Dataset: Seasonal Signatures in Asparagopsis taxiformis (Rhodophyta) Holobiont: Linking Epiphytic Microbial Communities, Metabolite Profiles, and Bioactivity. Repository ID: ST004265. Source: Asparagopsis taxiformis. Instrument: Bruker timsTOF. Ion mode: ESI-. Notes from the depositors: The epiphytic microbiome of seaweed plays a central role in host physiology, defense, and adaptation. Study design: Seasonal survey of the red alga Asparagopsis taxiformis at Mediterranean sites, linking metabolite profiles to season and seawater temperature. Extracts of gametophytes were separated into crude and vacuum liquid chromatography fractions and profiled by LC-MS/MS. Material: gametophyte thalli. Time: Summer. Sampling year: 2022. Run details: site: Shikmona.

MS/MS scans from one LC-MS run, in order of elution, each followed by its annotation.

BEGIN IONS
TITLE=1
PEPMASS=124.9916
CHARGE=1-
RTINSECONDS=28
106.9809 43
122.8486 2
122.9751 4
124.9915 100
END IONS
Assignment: Likely formula C2H6O4S ([M-H]-, ion C2H5O4S-). (p = 0.98).
Possible structures for C2H6O4S [M-H]- (probability): Isethionic acid, O=S(=O)(O)CCO 50% | 1-hydroxyethane-1-sulfonic acid, CC(O)S(=O)(=O)O 5% | not listed 45%
Peak assignments: 106.9809 C2H3O3S- (H2O lost) | 124.9915 C2H5O4S- precursor

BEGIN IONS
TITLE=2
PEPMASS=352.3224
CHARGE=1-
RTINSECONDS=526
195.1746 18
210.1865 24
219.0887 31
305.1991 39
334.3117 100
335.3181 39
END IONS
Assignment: Ion formula C22H42NO2-; adduct and structure open. (p = 0.94).
Peak assignments: 195.1746 C13H23O- | 210.1865 C13H24NO- | 334.3117 C22H40NO- (H2O lost)

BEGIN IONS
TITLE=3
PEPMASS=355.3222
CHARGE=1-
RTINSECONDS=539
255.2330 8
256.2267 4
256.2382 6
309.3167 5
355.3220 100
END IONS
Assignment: Ion formula C22H43O3-; adduct and structure open. Likely class: Fatty Acyls. (p = 1.00).
Peak assignments: 255.2330 C16H31O2- | 309.3167 C21H41O- (CH2O2 lost) | 355.3220 C22H43O3- precursor

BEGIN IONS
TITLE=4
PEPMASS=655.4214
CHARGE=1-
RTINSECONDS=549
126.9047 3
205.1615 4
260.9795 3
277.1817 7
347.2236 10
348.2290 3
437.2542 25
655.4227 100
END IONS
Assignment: Likely formula C39H60O8 ([M-H]-, ion C39H59O8-). Likely class: Benzene and substituted derivatives. (p = 0.97).
Possible structures for C39H60O8 [M-H]- (probability): CC(C)(C)c1cc(CCC(=O)OCC(CO)(CO)COC(=O)CCc2cc(C(C)(C)C)c(O)c(C(C)(C)C)c2)cc(C(C)(C)C)c1O 59% | not listed 41%
Peak assignments: 277.1817 C17H25O3- | 347.2236 C21H31O4- | 437.2542 C24H37O7- | 655.4227 C39H59O8- precursor

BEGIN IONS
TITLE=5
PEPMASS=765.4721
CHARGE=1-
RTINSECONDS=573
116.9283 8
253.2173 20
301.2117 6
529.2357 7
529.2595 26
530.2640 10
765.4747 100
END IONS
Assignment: Ion formula probably C42H70O10P-.
Peak assignments: 253.2173 C16H29O2- | 529.2595 C26H42O9P- | 765.4747 C42H70O10P- precursor

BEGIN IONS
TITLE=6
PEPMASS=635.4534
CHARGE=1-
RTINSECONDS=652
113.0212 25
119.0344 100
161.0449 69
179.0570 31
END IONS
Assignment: [M+CH3COO]- of C35H60O6: Daucosterol, CCC(CCC(C)C1CCC2C3CC=C4CC(OC5OC(CO)C(O)C(O)C5O)CCC4(C)C3CCC12C)C(C)C, or an isomer much like it. Likely class: Steroids and steroid derivatives. (p = 0.92).
Possible structures for C35H60O6 [M+CH3COO]- (probability): Daucosterol, CCC(CCC(C)C1CCC2C3CC=C4CC(OC5OC(CO)C(O)C(O)C5O)CCC4(C)C3CCC12C)C(C)C 43% | CCC(CCC(C)C1CCC2C3CC=C4CC(OC5OC(CO)C(O)C(O)C5O)CCC4(C)C3CC(C)C12)C(C)C 5% | CCC(CCC(C)C1CCC2C1CCC1C3(C)CCC(OC4OC(CO)C(O)C(O)C4O)CC3=CCC21C)C(C)C 4% | not listed 48%
Peak assignments: 119.0344 C4H7O4- | 161.0449 C6H9O5- | 179.0570 C6H11O6-
